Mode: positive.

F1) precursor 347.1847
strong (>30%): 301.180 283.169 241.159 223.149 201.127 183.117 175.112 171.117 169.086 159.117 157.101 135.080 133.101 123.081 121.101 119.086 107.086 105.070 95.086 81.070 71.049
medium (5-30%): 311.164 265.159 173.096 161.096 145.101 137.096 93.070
The ion is C20H27O5+. (p = 1.00). It comes off at 283 s.
Peak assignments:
  71.049 C4H7O+
  81.070 C6H9+
  93.070 C7H9+
  95.086 C7H11+
  105.070 C8H9+
  107.086 C8H11+
  119.086 C9H11+
  121.101 C9H13+
  123.081 C8H11O+
  133.101 C10H13+
  135.080 C9H11O+
  137.096 C9H13O+
  145.101 C11H13+
  157.101 C12H13+
  159.117 C12H15+
  161.096 C11H13O+
  169.086 C9H13O3+
  171.117 C13H15+
  173.096 C12H13O+
  175.112 C12H15O+
  183.117 C14H15+
  201.127 C14H17O+
  223.149 C17H19+
  241.159 C17H21O+
  265.159 C19H21O+
  283.169 C19H23O2+
  301.180 C19H25O3+
  311.164 C20H23O3+

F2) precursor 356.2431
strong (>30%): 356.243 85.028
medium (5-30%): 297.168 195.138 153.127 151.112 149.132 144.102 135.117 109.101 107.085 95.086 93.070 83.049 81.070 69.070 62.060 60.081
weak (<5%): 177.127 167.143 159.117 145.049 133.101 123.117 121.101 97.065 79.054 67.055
Level 3: CAR 12:2;O | C19H33NO5 | [M+H]+. It comes off at 274 s.
Peak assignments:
  60.081 C3H10N+
  62.060 C2H8NO+
  67.055 C5H7+
  69.070 C5H9+
  79.054 C6H7+
  81.070 C6H9+
  83.049 C5H7O+
  85.028 C4H5O2+
  93.070 C7H9+
  95.086 C7H11+
  97.065 C6H9O+
  107.085 C8H11+
  109.101 C8H13+
  121.101 C9H13+
  123.117 C9H15+
  133.101 C10H13+
  135.117 C10H15+
  144.102 C7H14NO2+
  145.049 C6H9O4+
  149.132 C11H17+
  151.112 C10H15O+
  153.127 C10H17O+
  159.117 C12H15+
  167.143 C11H19O+
  177.127 C12H17O+
  195.138 C12H19O2+
  297.168 C16H25O5+
  356.243 C19H34NO5+ (precursor)

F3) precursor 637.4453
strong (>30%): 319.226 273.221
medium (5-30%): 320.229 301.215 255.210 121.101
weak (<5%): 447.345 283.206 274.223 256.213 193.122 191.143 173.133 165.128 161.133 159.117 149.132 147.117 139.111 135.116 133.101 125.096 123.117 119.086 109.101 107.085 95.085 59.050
The ion is C40H61O6+. (p = 1.00). It comes off at 287 s.
Peak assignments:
  109.101 C8H13+
  121.101 C9H13+
  255.210 C19H27+
  273.221 C19H29O+
  283.206 C20H27O+
  301.215 C20H29O2+
  319.226 C20H31O3+

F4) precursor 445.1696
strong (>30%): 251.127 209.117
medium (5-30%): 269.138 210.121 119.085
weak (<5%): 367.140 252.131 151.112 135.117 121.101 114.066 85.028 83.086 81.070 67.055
Likely formula C20H28O11 ([M+H]+, ion C20H29O11+). (p = 0.90). It comes off at 271 s.
Structure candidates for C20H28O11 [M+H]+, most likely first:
  CCCCCc1oc(CCC(=O)OC2OC(C(=O)O)C(O)C(O)C2O)c(C(=O)O)c1C (in silico), p=0.11
  none of these, p=0.89
Peak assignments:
  119.085 C9H11+
  209.117 C12H17O3+
  251.127 C14H19O4+
  269.138 C14H21O5+

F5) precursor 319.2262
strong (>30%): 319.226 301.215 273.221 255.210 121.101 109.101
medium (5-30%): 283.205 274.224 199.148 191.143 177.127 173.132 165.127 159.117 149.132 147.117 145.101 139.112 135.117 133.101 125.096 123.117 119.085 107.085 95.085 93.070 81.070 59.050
The ion is C20H31O3+. Class: Prenol lipids. (p = 1.00). It comes off at 284 s.
Peak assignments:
  59.050 C3H7O+
  81.070 C6H9+
  93.070 C7H9+
  95.085 C7H11+
  107.085 C8H11+
  109.101 C8H13+
  119.085 C9H11+
  121.101 C9H13+
  123.117 C9H15+
  125.096 C8H13O+
  133.101 C10H13+
  135.117 C10H15+
  139.112 C9H15O+
  145.101 C11H13+
  147.117 C11H15+
  149.132 C11H17+
  159.117 C12H15+
  165.127 C11H17O+
  173.132 C13H17+
  177.127 C12H17O+
  191.143 C13H19O+
  199.148 C15H19+
  255.210 C19H27+
  273.221 C19H29O+
  283.205 C20H27O+
  301.215 C20H29O2+
  319.226 C20H31O3+ (precursor)

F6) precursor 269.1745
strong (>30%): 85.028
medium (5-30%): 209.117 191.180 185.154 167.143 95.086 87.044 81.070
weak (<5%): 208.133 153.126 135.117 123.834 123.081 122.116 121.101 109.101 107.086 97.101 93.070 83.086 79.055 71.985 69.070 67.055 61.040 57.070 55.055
The ion is C15H25O4+. (p = 0.99). It comes off at 284 s.
Peak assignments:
  69.070 C5H9+
  81.070 C6H9+
  85.028 C4H5O2+
  87.044 C4H7O2+
  93.070 C7H9+
  95.086 C7H11+
  121.101 C9H13+
  135.117 C10H15+
  167.143 C11H19O+
  185.154 C11H21O2+
  191.180 C14H23+
  209.117 C12H17O3+

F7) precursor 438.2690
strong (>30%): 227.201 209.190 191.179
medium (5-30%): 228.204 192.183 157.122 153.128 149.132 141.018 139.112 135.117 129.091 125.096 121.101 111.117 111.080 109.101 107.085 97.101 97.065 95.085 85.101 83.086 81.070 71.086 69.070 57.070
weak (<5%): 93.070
Likely formula C20H36O9 ([M+NH4]+, ion C20H40NO9+). Class: Fatty Acyls. (p = 0.99). It comes off at 284 s.
Peak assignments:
  57.070 C4H9+
  69.070 C5H9+
  71.086 C5H11+
  81.070 C6H9+
  83.086 C6H11+
  85.101 C6H13+
  93.070 C7H9+
  95.085 C7H11+
  97.065 C6H9O+
  97.101 C7H13+
  107.085 C8H11+
  109.101 C8H13+
  111.080 C7H11O+
  111.117 C8H15+
  121.101 C9H13+
  125.096 C8H13O+
  129.091 C7H13O2+
  135.117 C10H15+
  139.112 C9H15O+
  141.018 C6H5O4+
  149.132 C11H17+
  153.128 C10H17O+
  157.122 C9H17O2+
  191.179 C14H23+
  209.190 C14H25O+
  227.201 C14H27O2+

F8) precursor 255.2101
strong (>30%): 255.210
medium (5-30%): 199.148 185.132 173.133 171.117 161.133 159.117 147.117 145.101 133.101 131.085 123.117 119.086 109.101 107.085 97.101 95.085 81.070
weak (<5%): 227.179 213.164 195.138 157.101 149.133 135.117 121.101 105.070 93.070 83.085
The ion is C19H27+. Class: Steroids and steroid derivatives. (p = 1.00). It comes off at 285 s.
Peak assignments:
  81.070 C6H9+
  83.085 C6H11+
  93.070 C7H9+
  95.085 C7H11+
  97.101 C7H13+
  105.070 C8H9+
  107.085 C8H11+
  109.101 C8H13+
  119.086 C9H11+
  121.101 C9H13+
  123.117 C9H15+
  131.085 C10H11+
  133.101 C10H13+
  135.117 C10H15+
  145.101 C11H13+
  147.117 C11H15+
  149.133 C11H17+
  157.101 C12H13+
  159.117 C12H15+
  161.133 C12H17+
  171.117 C13H15+
  173.133 C13H17+
  185.132 C14H17+
  199.148 C15H19+
  213.164 C16H21+
  227.179 C17H23+
  255.210 C19H27+ (precursor)

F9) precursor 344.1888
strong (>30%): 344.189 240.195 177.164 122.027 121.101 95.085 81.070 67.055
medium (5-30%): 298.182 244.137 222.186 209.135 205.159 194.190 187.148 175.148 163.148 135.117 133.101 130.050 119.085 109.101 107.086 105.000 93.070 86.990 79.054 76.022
The ion is C17H30NO4S+. Class: Carboxylic acids and derivatives. (p = 0.93). It comes off at 274 s.
Peak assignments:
  67.055 C5H7+
  76.022 C2H6NS+
  79.054 C6H7+
  81.070 C6H9+
  86.990 C3H3OS+
  93.070 C7H9+
  95.085 C7H11+
  105.000 C3H5O2S+
  107.086 C8H11+
  109.101 C8H13+
  119.085 C9H11+
  121.101 C9H13+
  122.027 C3H8NO2S+
  130.050 C5H8NO3+
  133.101 C10H13+
  135.117 C10H15+
  163.148 C12H19+
  175.148 C13H19+
  177.164 C13H21+
  187.148 C14H19+
  194.190 C13H24N+
  205.159 C14H21O+
  209.135 C13H21S+
  222.186 C14H24NO+
  240.195 C14H26NO2+
  244.137 C12H22NO2S+
  344.189 C17H30NO4S+ (precursor)

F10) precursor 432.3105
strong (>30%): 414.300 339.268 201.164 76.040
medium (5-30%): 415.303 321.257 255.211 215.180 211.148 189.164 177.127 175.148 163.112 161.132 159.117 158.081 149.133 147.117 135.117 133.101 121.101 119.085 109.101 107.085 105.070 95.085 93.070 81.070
[M+H-H2O]+ of Glycoursodeoxycholic acid (C26H43NO5); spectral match. CC(CCC(=O)NCC(=O)O)C1CCC2C3C(O)CC4CC(O)CCC4(C)C3CCC12C. Compound class: Steroids and steroid derivatives. It comes off at 271 s.
Peak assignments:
  76.040 C2H6NO2+
  81.070 C6H9+
  93.070 C7H9+
  95.085 C7H11+
  105.070 C8H9+
  107.085 C8H11+
  109.101 C8H13+
  119.085 C9H11+
  121.101 C9H13+
  133.101 C10H13+
  135.117 C10H15+
  147.117 C11H15+
  149.133 C11H17+
  158.081 C7H12NO3+ (*C(C)CCC(=O)NCC(=O)O)
  159.117 C12H15+
  161.132 C12H17+
  163.112 C11H15O+
  175.148 C13H19+
  177.127 C12H17O+
  189.164 C14H21+
  201.164 C15H21+
  211.148 C16H19+
  215.180 C16H23+
  321.257 C24H33+
  339.268 C24H35O+
  414.300 C26H40NO3+

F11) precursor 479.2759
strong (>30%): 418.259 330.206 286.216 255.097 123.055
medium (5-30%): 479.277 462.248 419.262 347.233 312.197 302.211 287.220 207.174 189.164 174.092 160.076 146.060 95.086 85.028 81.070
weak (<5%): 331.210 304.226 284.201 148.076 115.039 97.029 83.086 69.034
The ion is C25H39N2O7+. (p = 0.92). It comes off at 281 s.
Peak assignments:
  69.034 C4H5O+
  81.070 C6H9+
  85.028 C4H5O2+
  95.086 C7H11+
  97.029 C5H5O2+
  115.039 C5H7O3+
  123.055 C6H7N2O+
  146.060 C9H8NO+
  148.076 C9H10NO+
  160.076 C10H10NO+
  174.092 C11H12NO+
  189.164 C14H21+
  207.174 C14H23O+
  255.097 C11H15N2O5+
  284.201 C19H26NO+
  286.216 C19H28NO+
  302.211 C19H28NO2+
  312.197 C20H26NO2+
  330.206 C20H28NO3+
  347.233 C20H31N2O3+
  418.259 C24H36NO5+
  462.248 C25H36NO7+
  479.277 C25H39N2O7+ (precursor)

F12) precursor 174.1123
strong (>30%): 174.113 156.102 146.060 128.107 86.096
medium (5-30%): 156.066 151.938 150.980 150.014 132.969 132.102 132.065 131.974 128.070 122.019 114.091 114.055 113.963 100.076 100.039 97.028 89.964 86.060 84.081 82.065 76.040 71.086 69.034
Likely formula C8H15NO3 ([M+H]+, ion C8H16NO3+). (p = 0.94). It comes off at 284 s.
Peak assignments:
  69.034 C4H5O+
  71.086 C5H11+
  76.040 C2H6NO2+
  82.065 C5H8N+
  84.081 C5H10N+
  86.060 C4H8NO+
  86.096 C5H12N+
  97.028 C5H5O2+
  100.039 C4H6NO2+
  100.076 C5H10NO+
  114.055 C5H8NO2+
  114.091 C6H12NO+
  128.070 C6H10NO2+
  128.107 C7H14NO+
  132.065 C5H10NO3+
  132.102 C6H14NO2+
  156.102 C8H14NO2+
  174.113 C8H16NO3+ (precursor)

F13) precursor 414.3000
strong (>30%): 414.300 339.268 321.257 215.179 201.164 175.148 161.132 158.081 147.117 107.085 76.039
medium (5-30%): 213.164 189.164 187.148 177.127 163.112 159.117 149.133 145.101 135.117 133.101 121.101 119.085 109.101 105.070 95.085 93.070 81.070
The ion is C26H40NO3+. Class: Steroids and steroid derivatives. (p = 1.00). It comes off at 271 s.
Peak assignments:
  76.039 C2H6NO2+
  81.070 C6H9+
  93.070 C7H9+
  95.085 C7H11+
  105.070 C8H9+
  107.085 C8H11+
  109.101 C8H13+
  119.085 C9H11+
  121.101 C9H13+
  133.101 C10H13+
  135.117 C10H15+
  145.101 C11H13+
  147.117 C11H15+
  149.133 C11H17+
  158.081 C7H12NO3+
  159.117 C12H15+
  161.132 C12H17+
  163.112 C11H15O+
  175.148 C13H19+
  177.127 C12H17O+
  187.148 C14H19+
  189.164 C14H21+
  201.164 C15H21+
  213.164 C16H21+
  215.179 C16H23+
  321.257 C24H33+
  339.268 C24H35O+
  414.300 C26H40NO3+ (precursor)

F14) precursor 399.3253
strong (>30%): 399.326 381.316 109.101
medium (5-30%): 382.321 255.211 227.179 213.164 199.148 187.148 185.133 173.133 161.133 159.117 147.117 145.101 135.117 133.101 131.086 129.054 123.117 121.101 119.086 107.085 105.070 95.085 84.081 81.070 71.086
The ion is best explained as C27H43O2+. It comes off at 279 s.
Peak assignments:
  71.086 C5H11+
  81.070 C6H9+
  95.085 C7H11+
  105.070 C8H9+
  107.085 C8H11+
  109.101 C8H13+
  119.086 C9H11+
  121.101 C9H13+
  123.117 C9H15+
  131.086 C10H11+
  133.101 C10H13+
  135.117 C10H15+
  145.101 C11H13+
  147.117 C11H15+
  159.117 C12H15+
  161.133 C12H17+
  173.133 C13H17+
  185.133 C14H17+
  187.148 C14H19+
  199.148 C15H19+
  213.164 C16H21+
  227.179 C17H23+
  255.211 C19H27+
  381.316 C27H41O+
  399.326 C27H43O2+ (precursor)

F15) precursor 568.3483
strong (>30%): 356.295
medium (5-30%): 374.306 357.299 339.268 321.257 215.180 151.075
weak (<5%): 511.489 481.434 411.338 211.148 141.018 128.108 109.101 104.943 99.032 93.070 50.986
Likely formula C30H49NO9 ([M+H]+, ion C30H50NO9+). Class: Steroids and steroid derivatives. (p = 0.91). It comes off at 278 s.
Structure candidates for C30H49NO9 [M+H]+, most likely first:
  CC(CCC(N)=O)C1CCC2C3CCC4CC(OC5OC(C(=O)O)C(O)C(O)C5O)CCC4(C)C3CC(O)C12C (in silico), p=0.20
  none of these, p=0.80
Peak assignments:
  93.070 C7H9+
  151.075 C9H11O2+
  211.148 C16H19+
  215.180 C16H23+
  339.268 C24H35O+
  356.295 C24H38NO+
  374.306 C24H40NO2+

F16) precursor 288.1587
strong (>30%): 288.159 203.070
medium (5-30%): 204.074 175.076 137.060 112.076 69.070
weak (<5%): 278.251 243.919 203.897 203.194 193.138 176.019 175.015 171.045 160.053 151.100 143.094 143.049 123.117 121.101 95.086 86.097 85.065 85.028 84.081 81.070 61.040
The ion is C17H22NO3+. Class: Phenols. (p = 1.00). It comes off at 276 s.
Peak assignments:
  69.070 C5H9+
  112.076 C6H10NO+
  137.060 C8H9O2+
  171.045 C11H7O2+
  175.076 C11H11O2+
  203.070 C12H11O3+
  288.159 C17H22NO3+ (precursor)

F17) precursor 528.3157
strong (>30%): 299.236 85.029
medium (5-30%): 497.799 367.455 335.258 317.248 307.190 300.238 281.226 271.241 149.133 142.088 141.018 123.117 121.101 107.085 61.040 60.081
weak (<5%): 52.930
Likely formula C27H42O9 ([M+NH4]+, ion C27H46NO9+). Class: Steroids and steroid derivatives. (p = 0.91). It comes off at 283 s.
Peak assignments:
  85.029 C4H5O2+
  107.085 C8H11+
  121.101 C9H13+
  123.117 C9H15+
  141.018 C6H5O4+
  149.133 C11H17+
  281.226 C21H29+
  299.236 C21H31O+
  307.190 C18H27O4+
  317.248 C21H33O2+
  335.258 C21H35O3+

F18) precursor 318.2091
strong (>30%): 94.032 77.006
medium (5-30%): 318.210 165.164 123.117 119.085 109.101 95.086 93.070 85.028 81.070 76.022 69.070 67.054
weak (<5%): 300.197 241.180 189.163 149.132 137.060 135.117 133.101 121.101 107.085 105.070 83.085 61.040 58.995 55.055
The ion is C16H32NO3S+. (p = 0.96). It comes off at 274 s.
Peak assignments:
  67.054 C5H7+
  69.070 C5H9+
  76.022 C2H6NS+
  77.006 C2H5OS+
  81.070 C6H9+
  83.085 C6H11+
  85.028 C4H5O2+
  93.070 C7H9+
  94.032 C2H8NOS+
  95.086 C7H11+
  107.085 C8H11+
  109.101 C8H13+
  119.085 C9H11+
  123.117 C9H15+
  133.101 C10H13+
  137.060 C8H9O2+
  165.164 C12H21+
  318.210 C16H32NO3S+ (precursor)

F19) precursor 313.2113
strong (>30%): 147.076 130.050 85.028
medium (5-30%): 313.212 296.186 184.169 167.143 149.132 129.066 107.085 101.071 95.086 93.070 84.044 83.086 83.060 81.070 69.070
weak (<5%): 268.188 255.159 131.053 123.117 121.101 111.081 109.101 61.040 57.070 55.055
The ion is C16H29N2O4+. Class: Carboxylic acids and derivatives. (p = 1.00). It comes off at 273 s.
Peak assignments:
  69.070 C5H9+
  81.070 C6H9+
  83.060 C4H7N2+
  83.086 C6H11+
  84.044 C4H6NO+
  85.028 C4H5O2+
  93.070 C7H9+
  95.086 C7H11+
  101.071 C4H9N2O+
  107.085 C8H11+
  111.081 C7H11O+
  121.101 C9H13+
  129.066 C5H9N2O2+
  130.050 C5H8NO3+
  147.076 C5H11N2O3+
  149.132 C11H17+
  167.143 C11H19O+
  184.169 C11H22NO+
  255.159 C14H23O4+
  296.186 C16H26NO4+
  313.212 C16H29N2O4+ (precursor)

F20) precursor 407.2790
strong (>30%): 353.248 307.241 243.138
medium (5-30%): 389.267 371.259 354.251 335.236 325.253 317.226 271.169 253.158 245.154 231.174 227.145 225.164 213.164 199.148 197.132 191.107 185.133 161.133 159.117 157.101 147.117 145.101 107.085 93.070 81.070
C24H38O5, seen as [M+H]+. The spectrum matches 3-alpha-7-beta-12-keto, CC(CCC(=O)O)C1CCC2C3C(O)CC4CC(O)CCC4(C)C3CC(=O)C12C (MSI level 2). Belongs to Lipids and lipid-like molecules / Steroids and steroid derivatives. It comes off at 279 s.
Peak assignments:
  81.070 C6H9+
  93.070 C7H9+
  107.085 C8H11+
  145.101 C11H13+
  147.117 C11H15+
  157.101 C12H13+
  159.117 C12H15+
  161.133 C12H17+
  185.133 C14H17+
  191.107 C12H15O2+
  197.132 C15H17+
  199.148 C15H19+
  213.164 C16H21+
  231.174 C16H23O+
  245.154 C16H21O2+
  307.241 C23H31+
  317.226 C24H29+
  325.253 C23H33O+
  335.236 C24H31O+
  353.248 C24H33O2+
  371.259 C24H35O3+

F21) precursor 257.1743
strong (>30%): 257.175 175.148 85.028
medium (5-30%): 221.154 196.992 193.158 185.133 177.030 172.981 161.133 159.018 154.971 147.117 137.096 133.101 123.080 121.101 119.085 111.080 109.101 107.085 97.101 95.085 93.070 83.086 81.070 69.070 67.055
Likely formula C14H24O4 ([M+H]+, ion C14H25O4+). Class: Fatty Acyls. (p = 0.86). It comes off at 278 s.
Peak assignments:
  67.055 C5H7+
  69.070 C5H9+
  81.070 C6H9+
  83.086 C6H11+
  85.028 C4H5O2+
  93.070 C7H9+
  95.085 C7H11+
  97.101 C7H13+
  107.085 C8H11+
  109.101 C8H13+
  111.080 C7H11O+
  119.085 C9H11+
  121.101 C9H13+
  123.080 C8H11O+
  133.101 C10H13+
  137.096 C9H13O+
  147.117 C11H15+
  161.133 C12H17+
  175.148 C13H19+
  185.133 C14H17+
  193.158 C13H21O+
  221.154 C14H21O2+
  257.175 C14H25O4+ (precursor)

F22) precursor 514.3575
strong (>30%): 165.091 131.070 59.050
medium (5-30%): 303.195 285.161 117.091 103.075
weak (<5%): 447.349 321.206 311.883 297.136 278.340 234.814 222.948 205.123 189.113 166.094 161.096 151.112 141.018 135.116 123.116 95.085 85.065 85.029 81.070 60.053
Likely formula C24H48O10 ([M+NH4]+, ion C24H52NO10+). (p = 0.93). It comes off at 277 s.
Structure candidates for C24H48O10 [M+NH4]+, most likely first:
  CC(O)COC(C)COC(C)COC(C)COC(C)COC(C)COC(C)COC(C)C(=O)O (in silico), p=0.16
  CC(O)COC(C)COC(C)COC(C)C(=O)OC(C)COC(C)COC(C)COC(C)CO, p=0.08
  CC(O)COC(C)COC(C)COC(C)COC(C)COC(C)COC(C)COCCC(=O)O, p=0.04
  none of these, p=0.72
Peak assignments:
  59.050 C3H7O+
  103.075 C5H11O2+
  117.091 C6H13O2+
  131.070 C6H11O3+
  165.091 C10H13O2+

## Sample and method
Source: Homo sapiens
Acquired on: Q Exactive
Method: C18 RP-UHPLC, positive mode, Q Exactive
Material: urine
Project: IIN - Seed Urine Data
